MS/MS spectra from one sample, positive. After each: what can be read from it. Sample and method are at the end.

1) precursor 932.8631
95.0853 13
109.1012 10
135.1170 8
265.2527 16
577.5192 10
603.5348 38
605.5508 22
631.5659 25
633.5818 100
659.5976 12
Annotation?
[M+NH4]+ of TG 56:2, C59H110O6 (rule-based lipid annotation). Only the total of carbons and double bonds is known. RT 1768 s.
Peak formulas, by exact mass: 95.0853 C7H11+; 109.1012 C8H13+; 135.1170 C10H15+; 265.2527 C18H33O+; 577.5192 C37H69O4+; 603.5348 C39H71O4+; 605.5508 C39H73O4+; 631.5659 C41H75O4+; 633.5818 C41H77O4+; 659.5976 C43H79O4+

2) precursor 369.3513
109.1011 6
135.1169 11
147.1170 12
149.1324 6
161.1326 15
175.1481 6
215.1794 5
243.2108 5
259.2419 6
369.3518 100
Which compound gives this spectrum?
Ion formula C27H45+; adduct and structure open. Likely class: Steroids and steroid derivatives. RT 1770 s.
Peak formulas, by exact mass: 109.1011 C8H13+; 135.1169 C10H15+; 147.1170 C11H15+; 149.1324 C11H17+; 161.1326 C12H17+; 175.1481 C13H19+; 215.1794 C16H23+; 243.2108 C18H27+; 259.2419 C19H31+; 369.3518 C27H45+ precursor

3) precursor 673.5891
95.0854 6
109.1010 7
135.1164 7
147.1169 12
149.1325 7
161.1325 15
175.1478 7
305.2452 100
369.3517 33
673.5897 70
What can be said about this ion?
Likely formula C45H78O2 ([M+Na]+, ion C45H78NaO2+). RT 1771 s.
Peak formulas, by exact mass: 95.0854 C7H11+; 109.1010 C8H13+; 135.1164 C10H15+; 147.1169 C11H15+; 149.1325 C11H17+; 161.1325 C12H17+; 175.1478 C13H19+; 305.2452 C18H34NaO2+; 369.3517 C27H45+; 673.5897 C45H78NaO2+ precursor

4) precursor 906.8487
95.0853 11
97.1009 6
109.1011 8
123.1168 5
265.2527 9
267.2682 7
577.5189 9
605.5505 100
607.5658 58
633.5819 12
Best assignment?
Lipid: TG 54:1 (C57H108O6, [M+NH4]+). RT 1772 s.
Peak formulas, by exact mass: 95.0853 C7H11+; 97.1009 C7H13+; 109.1011 C8H13+; 123.1168 C9H15+; 265.2527 C18H33O+; 267.2682 C18H35O+; 577.5189 C37H69O4+; 605.5505 C39H73O4+; 607.5658 C39H75O4+; 633.5819 C41H77O4+

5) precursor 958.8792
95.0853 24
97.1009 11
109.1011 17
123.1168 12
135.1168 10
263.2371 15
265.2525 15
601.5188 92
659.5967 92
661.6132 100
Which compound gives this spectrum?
[M+NH4]+ of TG 58:3, C61H112O6 (rule-based lipid annotation). RT 1773 s.
Peak formulas, by exact mass: 95.0853 C7H11+; 97.1009 C7H13+; 109.1011 C8H13+; 123.1168 C9H15+; 135.1168 C10H15+; 263.2371 C18H31O+; 265.2525 C18H33O+; 601.5188 C39H69O4+; 659.5967 C43H79O4+; 661.6132 C43H81O4+

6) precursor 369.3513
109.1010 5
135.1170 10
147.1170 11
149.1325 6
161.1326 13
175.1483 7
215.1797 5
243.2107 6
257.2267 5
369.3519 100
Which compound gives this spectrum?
Ion formula C27H45+; adduct and structure open. RT 1779 s.
Peak formulas, by exact mass: 109.1010 C8H13+; 135.1170 C10H15+; 147.1170 C11H15+; 149.1325 C11H17+; 161.1326 C12H17+; 175.1483 C13H19+; 215.1797 C16H23+; 243.2107 C18H27+; 257.2267 C19H29+; 369.3519 C27H45+ precursor

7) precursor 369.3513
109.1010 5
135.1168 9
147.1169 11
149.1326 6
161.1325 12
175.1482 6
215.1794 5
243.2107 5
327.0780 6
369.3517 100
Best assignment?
Ion formula C27H45+; adduct and structure open. RT 1792 s.
Peak formulas, by exact mass: 109.1010 C8H13+; 135.1168 C10H15+; 147.1169 C11H15+; 149.1326 C11H17+; 161.1325 C12H17+; 175.1482 C13H19+; 215.1794 C16H23+; 243.2107 C18H27+; 369.3517 C27H45+ precursor

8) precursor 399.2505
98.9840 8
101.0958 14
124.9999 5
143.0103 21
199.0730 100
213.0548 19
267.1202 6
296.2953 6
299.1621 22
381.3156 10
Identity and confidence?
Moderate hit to Tri(butoxyethyl)phosphate, CCCCOCCOP(=O)(OCCOCCCC)OCCOCCCC; C18H39O7P as [M+H]+. The formula is firmer than the structure. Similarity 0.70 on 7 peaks. RT 1794 s.
Peak formulas, by exact mass: 98.9840 H4O4P+; 101.0958 C6H13O+; 124.9999 C2H6O4P+; 143.0103 C2H8O5P+; 199.0730 C6H16O5P+; 299.1621 C12H28O6P+

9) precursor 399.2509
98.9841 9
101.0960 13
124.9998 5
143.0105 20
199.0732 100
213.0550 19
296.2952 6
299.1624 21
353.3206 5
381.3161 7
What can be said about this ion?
[M+H]+ of C18H39O7P. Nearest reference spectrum Tri(butoxyethyl)phosphate, CCCCOCCOP(=O)(OCCOCCCC)OCCOCCCC; the fit is partial, so an isomer is as likely. Class: Organic acids and derivatives / Organic phosphoric acids and derivatives. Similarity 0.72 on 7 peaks. RT 1805 s.
Peak formulas, by exact mass: 98.9841 H4O4P+; 101.0960 C6H13O+; 124.9998 C2H6O4P+; 143.0105 C2H8O5P+; 199.0732 C6H16O5P+; 299.1624 C12H28O6P+

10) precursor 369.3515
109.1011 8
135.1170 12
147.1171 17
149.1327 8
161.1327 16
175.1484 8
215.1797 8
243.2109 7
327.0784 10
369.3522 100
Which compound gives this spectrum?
Ion formula C27H45+; adduct and structure open. RT 1809 s.
Peak formulas, by exact mass: 109.1011 C8H13+; 135.1170 C10H15+; 147.1171 C11H15+; 149.1327 C11H17+; 161.1327 C12H17+; 175.1484 C13H19+; 215.1797 C16H23+; 243.2109 C18H27+; 369.3522 C27H45+ precursor

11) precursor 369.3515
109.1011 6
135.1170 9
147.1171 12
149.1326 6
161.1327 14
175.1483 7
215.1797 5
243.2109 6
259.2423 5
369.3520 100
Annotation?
Ion formula C27H45+; adduct and structure open. Likely class: Steroids and steroid derivatives. RT 1816 s.
Peak formulas, by exact mass: 109.1011 C8H13+; 135.1170 C10H15+; 147.1171 C11H15+; 149.1326 C11H17+; 161.1327 C12H17+; 175.1483 C13H19+; 215.1797 C16H23+; 243.2109 C18H27+; 259.2423 C19H31+; 369.3520 C27H45+ precursor

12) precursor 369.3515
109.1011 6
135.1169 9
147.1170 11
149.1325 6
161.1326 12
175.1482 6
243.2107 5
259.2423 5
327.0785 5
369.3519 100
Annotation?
Ion formula C27H45+; adduct and structure open. Likely class: Steroids and steroid derivatives. RT 1827 s.
Peak formulas, by exact mass: 109.1011 C8H13+; 135.1169 C10H15+; 147.1170 C11H15+; 149.1325 C11H17+; 161.1326 C12H17+; 175.1482 C13H19+; 243.2107 C18H27+; 259.2423 C19H31+; 369.3519 C27H45+ precursor

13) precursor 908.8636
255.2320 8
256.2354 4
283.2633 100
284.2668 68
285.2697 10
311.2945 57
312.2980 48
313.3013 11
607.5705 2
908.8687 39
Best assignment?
Likely formula C57H110O6 ([M+NH4]+, ion C57H114NO6+). RT 1829 s.
Peak formulas, by exact mass: 255.2320 C16H31O2+; 283.2633 C18H35O2+; 311.2945 C20H39O2+; 908.8687 C57H114NO6+ precursor

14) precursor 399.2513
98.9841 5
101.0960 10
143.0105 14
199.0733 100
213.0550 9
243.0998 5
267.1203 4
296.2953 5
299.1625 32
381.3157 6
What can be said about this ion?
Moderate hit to Tri(butoxyethyl)phosphate, CCCCOCCOP(=O)(OCCOCCCC)OCCOCCCC; C18H39O7P as [M+H]+. The formula is firmer than the structure. (Organic acids and derivatives / Organic phosphoric acids and derivatives). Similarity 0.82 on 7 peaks. RT 1833 s.
Peak formulas, by exact mass: 98.9841 H4O4P+; 101.0960 C6H13O+; 143.0105 C2H8O5P+; 199.0733 C6H16O5P+; 243.0998 C8H20O6P+; 299.1625 C12H28O6P+

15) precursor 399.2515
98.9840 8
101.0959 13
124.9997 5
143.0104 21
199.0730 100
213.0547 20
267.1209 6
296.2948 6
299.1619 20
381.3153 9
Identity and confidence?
Level 3: C18H39O7P | [M+H]+ | Tri(butoxyethyl)phosphate or isomer | CCCCOCCOP(=O)(OCCOCCCC)OCCOCCCC. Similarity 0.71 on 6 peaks. RT 1843 s.
Peak formulas, by exact mass: 124.9997 C2H6O4P+; 143.0104 C2H8O5P+; 199.0730 C6H16O5P+; 299.1619 C12H28O6P+

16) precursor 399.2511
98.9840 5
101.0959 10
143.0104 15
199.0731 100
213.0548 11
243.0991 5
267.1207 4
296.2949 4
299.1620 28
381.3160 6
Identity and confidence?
Level 3: C18H39O7P | [M+H]+ | Tri(butoxyethyl)phosphate or isomer | CCCCOCCOP(=O)(OCCOCCCC)OCCOCCCC. Class: Organic phosphoric acids and derivatives. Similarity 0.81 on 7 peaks. RT 1856 s.
Peak formulas, by exact mass: 98.9840 H4O4P+; 101.0959 C6H13O+; 143.0104 C2H8O5P+; 199.0731 C6H16O5P+; 243.0991 C8H20O6P+; 299.1620 C12H28O6P+

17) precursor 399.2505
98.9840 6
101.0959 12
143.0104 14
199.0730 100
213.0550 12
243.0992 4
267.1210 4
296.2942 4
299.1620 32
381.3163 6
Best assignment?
Tentative: Tri(butoxyethyl)phosphate (C18H39O7P, [M+H]+), CCCCOCCOP(=O)(OCCOCCCC)OCCOCCCC, or a close isomer. Class: Organic acids and derivatives / Organic phosphoric acids and derivatives. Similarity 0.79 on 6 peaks. RT 1868 s.
Peak formulas, by exact mass: 98.9840 H4O4P+; 101.0959 C6H13O+; 143.0104 C2H8O5P+; 199.0730 C6H16O5P+; 243.0992 C8H20O6P+; 299.1620 C12H28O6P+

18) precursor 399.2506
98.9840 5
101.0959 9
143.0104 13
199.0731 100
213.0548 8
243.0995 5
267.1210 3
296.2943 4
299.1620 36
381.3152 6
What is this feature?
C18H39O7P, [M+H]+: Tri(butoxyethyl)phosphate or an isomer (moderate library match). CCCCOCCOP(=O)(OCCOCCCC)OCCOCCCC. Belongs to Organic acids and derivatives > Organic phosphoric acids and derivatives. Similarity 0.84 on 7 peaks. RT 1884 s.
Peak formulas, by exact mass: 98.9840 H4O4P+; 101.0959 C6H13O+; 143.0104 C2H8O5P+; 199.0731 C6H16O5P+; 243.0995 C8H20O6P+; 299.1620 C12H28O6P+

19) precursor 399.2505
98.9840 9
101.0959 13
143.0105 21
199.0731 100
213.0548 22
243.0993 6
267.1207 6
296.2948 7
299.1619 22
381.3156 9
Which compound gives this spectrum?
[M+H]+ of C18H39O7P. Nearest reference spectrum Tri(butoxyethyl)phosphate, CCCCOCCOP(=O)(OCCOCCCC)OCCOCCCC; the fit is partial, so an isomer is as likely. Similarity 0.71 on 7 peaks. RT 1896 s.
Peak formulas, by exact mass: 98.9840 H4O4P+; 101.0959 C6H13O+; 143.0105 C2H8O5P+; 199.0731 C6H16O5P+; 243.0993 C8H20O6P+; 299.1619 C12H28O6P+

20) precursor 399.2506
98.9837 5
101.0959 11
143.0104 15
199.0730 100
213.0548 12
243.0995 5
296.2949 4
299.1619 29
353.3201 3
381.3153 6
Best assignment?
Level 3: C18H39O7P | [M+H]+ | Tri(butoxyethyl)phosphate or isomer | C(CC)COCCOP(=O)(OCCOCCCC)OCCOCCCC. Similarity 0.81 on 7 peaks. RT 1910 s.
Peak formulas, by exact mass: 98.9837 H4O4P+; 101.0959 C6H13O+; 143.0104 C2H8O5P+; 199.0730 C6H16O5P+; 243.0995 C8H20O6P+; 299.1619 C12H28O6P+

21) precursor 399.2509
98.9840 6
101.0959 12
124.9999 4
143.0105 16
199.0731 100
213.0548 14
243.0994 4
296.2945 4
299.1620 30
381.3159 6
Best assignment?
Tentative: Tri(butoxyethyl)phosphate (C18H39O7P, [M+H]+), CCCCOCCOP(=O)(OCCOCCCC)OCCOCCCC, or a close isomer. (Organic acids and derivatives > Organic phosphoric acids and derivatives). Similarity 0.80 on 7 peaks. RT 1922 s.
Peak formulas, by exact mass: 98.9840 H4O4P+; 101.0959 C6H13O+; 124.9999 C2H6O4P+; 143.0105 C2H8O5P+; 199.0731 C6H16O5P+; 243.0994 C8H20O6P+; 299.1620 C12H28O6P+

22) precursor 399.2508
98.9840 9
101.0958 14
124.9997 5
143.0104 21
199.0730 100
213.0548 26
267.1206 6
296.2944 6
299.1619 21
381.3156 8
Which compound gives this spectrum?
Level 3: C18H39O7P | [M+H]+ | Tri(butoxyethyl)phosphate or isomer | CCCCOCCOP(=O)(OCCOCCCC)OCCOCCCC. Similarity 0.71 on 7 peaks. RT 1936 s.
Peak formulas, by exact mass: 98.9840 H4O4P+; 101.0958 C6H13O+; 124.9997 C2H6O4P+; 143.0104 C2H8O5P+; 199.0730 C6H16O5P+; 299.1619 C12H28O6P+

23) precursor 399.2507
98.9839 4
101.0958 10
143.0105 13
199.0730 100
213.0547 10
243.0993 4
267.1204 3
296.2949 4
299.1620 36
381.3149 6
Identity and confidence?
C18H39O7P, [M+H]+: Tri(butoxyethyl)phosphate or an isomer (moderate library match). CCCCOCCOP(=O)(OCCOCCCC)OCCOCCCC. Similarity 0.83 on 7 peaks. RT 1951 s.
Peak formulas, by exact mass: 98.9839 H4O4P+; 101.0958 C6H13O+; 143.0105 C2H8O5P+; 199.0730 C6H16O5P+; 243.0993 C8H20O6P+; 299.1620 C12H28O6P+

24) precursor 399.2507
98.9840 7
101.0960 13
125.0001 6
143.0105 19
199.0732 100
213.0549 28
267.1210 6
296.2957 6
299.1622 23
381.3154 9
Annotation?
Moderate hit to Tri(butoxyethyl)phosphate, CCCCOCCOP(=O)(OCCOCCCC)OCCOCCCC; C18H39O7P as [M+H]+. The formula is firmer than the structure. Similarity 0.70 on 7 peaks. RT 1964 s.
Peak formulas, by exact mass: 98.9840 H4O4P+; 101.0960 C6H13O+; 125.0001 C2H6O4P+; 143.0105 C2H8O5P+; 199.0732 C6H16O5P+; 299.1622 C12H28O6P+

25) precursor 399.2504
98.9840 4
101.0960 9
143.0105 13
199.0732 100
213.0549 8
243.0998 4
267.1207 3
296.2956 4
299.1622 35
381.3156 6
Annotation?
[M+H]+ of C18H39O7P. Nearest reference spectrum Tri(butoxyethyl)phosphate, CCCCOCCOP(=O)(OCCOCCCC)OCCOCCCC; the fit is partial, so an isomer is as likely. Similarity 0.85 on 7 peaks. RT 1976 s.
Peak formulas, by exact mass: 98.9840 H4O4P+; 101.0960 C6H13O+; 143.0105 C2H8O5P+; 199.0732 C6H16O5P+; 243.0998 C8H20O6P+; 299.1622 C12H28O6P+

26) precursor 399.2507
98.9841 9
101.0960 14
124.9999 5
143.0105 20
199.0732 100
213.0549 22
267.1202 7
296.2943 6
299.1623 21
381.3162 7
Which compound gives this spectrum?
[M+H]+ of C18H39O7P. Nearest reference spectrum Tri(butoxyethyl)phosphate, CCCCOCCOP(=O)(OCCOCCCC)OCCOCCCC; the fit is partial, so an isomer is as likely. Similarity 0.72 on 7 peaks. RT 1995 s.
Peak formulas, by exact mass: 98.9841 H4O4P+; 101.0960 C6H13O+; 124.9999 C2H6O4P+; 143.0105 C2H8O5P+; 199.0732 C6H16O5P+; 299.1623 C12H28O6P+

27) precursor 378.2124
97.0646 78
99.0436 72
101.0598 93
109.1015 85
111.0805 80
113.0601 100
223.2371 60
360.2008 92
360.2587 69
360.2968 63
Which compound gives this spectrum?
Tentative composition C17H32NO8+. RT 1996 s.
Peak formulas, by exact mass: 97.0646 C6H9O+; 99.0436 C5H7O2+; 101.0598 C5H9O2+; 109.1015 C8H13+; 111.0805 C7H11O+; 113.0601 C6H9O2+; 360.2008 C17H30NO7+ (loss of H2O)

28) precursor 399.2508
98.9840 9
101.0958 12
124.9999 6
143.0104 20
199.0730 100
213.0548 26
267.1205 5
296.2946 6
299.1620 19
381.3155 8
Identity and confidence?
Tentative: Tri(butoxyethyl)phosphate (C18H39O7P, [M+H]+), CCCCOCCOP(=O)(OCCOCCCC)OCCOCCCC, or a close isomer. (Organic phosphoric acids and derivatives). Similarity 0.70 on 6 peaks. RT 2025 s.
Peak formulas, by exact mass: 124.9999 C2H6O4P+; 143.0104 C2H8O5P+; 199.0730 C6H16O5P+; 299.1620 C12H28O6P+

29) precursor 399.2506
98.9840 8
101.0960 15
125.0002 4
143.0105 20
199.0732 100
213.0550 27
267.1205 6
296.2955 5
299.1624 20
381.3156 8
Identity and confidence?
[M+H]+ of C18H39O7P. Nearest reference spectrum Tri(butoxyethyl)phosphate, O(CCOCCCC)P(=O)(OCCOCCCC)OCCOCCCC; the fit is partial, so an isomer is as likely. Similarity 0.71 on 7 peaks. RT 2036 s.
Peak formulas, by exact mass: 98.9840 H4O4P+; 101.0960 C6H13O+; 125.0002 C2H6O4P+; 143.0105 C2H8O5P+; 199.0732 C6H16O5P+; 299.1624 C12H28O6P+

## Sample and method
Acquired on: LTQ Velos ETD
Method: LC-MS/MS lipidomics positive mode
Run type: pooled QC
Data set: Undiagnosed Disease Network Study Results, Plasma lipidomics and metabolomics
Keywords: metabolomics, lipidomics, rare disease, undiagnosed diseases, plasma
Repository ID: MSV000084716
